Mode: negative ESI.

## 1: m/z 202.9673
55.019 3
59.014 5 C2H3O2-
92.928 3
108.078 2
117.929 3
158.977 100 C7H5Cl2-
188.189 2
202.968 4 C8H5Cl2O2- (precursor)
What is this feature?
C8H5Cl2O2-; most likely C8H6Cl2O2 as [M-H]-. No structure assigned. RT 91 s. Collision energy 77.

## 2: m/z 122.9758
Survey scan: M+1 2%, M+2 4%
59.014 2
64.970 2
79.957 94
94.981 44 CH3O3S-
122.976 100 C2H3O4S- (precursor)
Which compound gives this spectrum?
C2H3O4S-; most likely C2H4O4S as [M-H]-. No structure assigned. Likely class: Organic sulfonic acids and derivatives. RT 91 s. Collision energy 77.
Structure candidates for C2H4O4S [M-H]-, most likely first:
Sulfoacetaldehyde, O=CCS(=O)(=O)O: 48%
oxirane-2-sulfonic acid, O=S(=O)(O)C1CO1: 4%
not listed: 48%

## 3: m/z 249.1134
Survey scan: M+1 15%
55.019 6 C3H3O-
59.014 79 C2H3O2-
61.988 6
73.030 100 C3H5O2-
79.957 7
80.965 3
85.030 4
92.928 31
93.034 2
94.925 62
95.014 2
108.022 37 C6H4O2-•
144.962 15
146.959 35
161.061 3
163.077 57 C10H11O2-
188.952 14
190.949 24
205.123 5 C13H17O2-
207.005 2
249.113 64 C14H17O4- (precursor)
Annotation?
C14H17O4-; most likely C14H18O4 as [M-H]-. No structure assigned. RT 92 s. Collision energy 77.

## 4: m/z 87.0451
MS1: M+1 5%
41.003 12 C2HO-
59.014 2 C2H3O2-
60.886 1
72.993 2
87.045 100 C4H7O2- (precursor)
Best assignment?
C4H7O2-; most likely C4H8O2 as [M-H]-. No structure assigned. RT 92 s. Collision energy 77.
Structure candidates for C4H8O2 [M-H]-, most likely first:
butyrate, CCCC(=O)O: 37%
isobutanoate, CC(C)C(=O)O: 16%
not listed: 47%

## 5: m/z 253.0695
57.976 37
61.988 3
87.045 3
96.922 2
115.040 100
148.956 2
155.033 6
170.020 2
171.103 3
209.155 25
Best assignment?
No annotation. RT 92 s. Collision energy 77.

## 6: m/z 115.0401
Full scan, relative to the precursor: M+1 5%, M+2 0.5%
55.899 1
79.914 1
87.045 13 C4H7O2-
115.040 100 C5H7O3- (precursor)
Which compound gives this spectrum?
C5H7O3-; most likely C5H8O3 as [M-H]-. No structure assigned. RT 92 s. Collision energy 77.
Structure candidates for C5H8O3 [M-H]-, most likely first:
2-Oxopentanoic acid, CCCC(=O)C(=O)O: 11%
not listed: 89%

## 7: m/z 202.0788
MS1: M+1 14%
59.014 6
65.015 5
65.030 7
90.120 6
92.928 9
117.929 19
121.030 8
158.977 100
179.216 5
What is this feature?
Not annotated. RT 92 s. Collision energy 77.

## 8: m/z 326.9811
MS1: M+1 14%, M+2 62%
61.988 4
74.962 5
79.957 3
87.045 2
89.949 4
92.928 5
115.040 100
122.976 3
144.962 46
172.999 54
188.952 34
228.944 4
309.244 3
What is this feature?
Unassigned. RT 92 s. Collision energy 77.

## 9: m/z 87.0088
41.003 13 C2HO-
43.969 1
45.000 1
59.014 1 C2H3O2-
72.993 3 C2HO3-
87.009 100 C3H3O3- (precursor)
Identity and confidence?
The ion is C3H3O3-. RT 93 s. Collision energy 77.

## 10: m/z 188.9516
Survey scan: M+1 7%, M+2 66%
144.962 100 C6H3Cl2-
188.952 4 C7H3Cl2O2- (precursor)
Annotation?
C7H3Cl2O2-; most likely C7H4Cl2O2 as [M-H]-. No structure assigned. RT 93 s. Collision energy 77.
Structure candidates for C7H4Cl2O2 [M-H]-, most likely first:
2,4-Dichlorobenzoic acid, O=C(O)c1ccc(Cl)cc1Cl: 41%
3,4-dichlorobenzoic acid, O=C(O)c1ccc(Cl)c(Cl)c1: 13%
2,5-dichlorobenzoic acid, O=C(O)c1cc(Cl)ccc1Cl: 12%
not listed: 34%

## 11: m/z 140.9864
59.014 100 C2H3O2-
79.957 41
94.981 17 CH3O3S-
122.976 71 C2H3O4S-
140.986 40 C2H5O5S- (precursor)
What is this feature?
The ion is C2H5O5S-. Likely class: Organic sulfonic acids and derivatives. RT 94 s. Collision energy 77.

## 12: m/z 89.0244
41.003 3 C2HO-
43.019 22 C2H3O-
44.998 1 CHO2-
53.926 1
59.014 1
71.014 5 C3H3O2-
71.016 1
87.009 1
89.024 100 C3H5O3- (precursor)
What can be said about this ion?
C3H6O3, seen as [M-H]-. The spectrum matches Lactic acid, CC(O)C(=O)O (MSI level 2). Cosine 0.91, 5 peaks. RT 94 s. Collision energy 77.

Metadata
Species: Mus musculus
Instrument: Thermo orbitrap exploris 240
This injection: treatment: unlabeled BCAA; genotype: control (empty vector); material: differentiated brown adipocytes; chromatography: HILIC; ACQUITY UPLC BEH Amide (100 × 2.1mm, 1.7um)
Study: 13C BCAA tracing in differentiated brown adipocyte
